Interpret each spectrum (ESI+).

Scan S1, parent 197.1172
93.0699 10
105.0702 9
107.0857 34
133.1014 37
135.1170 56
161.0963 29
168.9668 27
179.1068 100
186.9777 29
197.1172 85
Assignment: [M+H]+ of C11H16O3. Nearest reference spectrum Loliolide, CC1(C)CC(O)CC2(C)OC(=O)C=C12; the fit is partial, so an isomer is as likely. Compound class: Organoheterocyclic compounds / Benzofurans. RT = 33 s.
Assigned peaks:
  m/z 93.0699 C7H9+
  m/z 105.0702 C8H9+ (loss of C3H8O3)
  m/z 107.0857 C8H11+ (loss of C3H6O3)
  m/z 133.1014 C10H13+ (loss of CH2O2 + H2O)
  m/z 135.1170 C10H15+ (loss of CH2O3)
  m/z 161.0963 C11H13O+ (loss of 2 H2O)
  m/z 179.1068 C11H15O2+ (loss of H2O)
  m/z 197.1172 precursor

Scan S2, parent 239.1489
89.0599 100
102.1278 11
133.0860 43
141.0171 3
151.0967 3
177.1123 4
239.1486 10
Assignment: Ion formula C10H23O6+; adduct and structure open. Class: Organooxygen compounds. Possibly formed in the source. Confidence 1.00. RT = 40 s.
Assigned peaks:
  m/z 89.0599 C4H9O2+
  m/z 133.0860 C6H13O3+
  m/z 177.1123 C8H17O4+ (loss of C2H6O2)
  m/z 239.1486 precursor

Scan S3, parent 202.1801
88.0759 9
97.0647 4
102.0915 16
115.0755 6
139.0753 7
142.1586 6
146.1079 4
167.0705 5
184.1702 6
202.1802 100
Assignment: Ion formula C11H24NO2+; adduct and structure open. Confidence 0.99. RT = 41 s.
Assigned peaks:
  m/z 88.0759 C4H10NO+
  m/z 97.0647 C6H9O+
  m/z 102.0915 C5H12NO+
  m/z 115.0755 C6H11O2+ (loss of C5H13N)
  m/z 142.1586 C9H20N+ (loss of C2H4O2)
  m/z 184.1702 C11H22NO+ (loss of H2O)
  m/z 202.1802 precursor

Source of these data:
Source given for the study: Ocean Environmental Samples
Mass spectrometer: Q Exactive
Study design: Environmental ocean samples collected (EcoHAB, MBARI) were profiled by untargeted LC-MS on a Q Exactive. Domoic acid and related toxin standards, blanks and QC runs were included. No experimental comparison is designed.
Sample metadata: method: Q Exactive
Data set: 220420 EcoHABMBARI0421 EnvMetabOrbi
MassIVE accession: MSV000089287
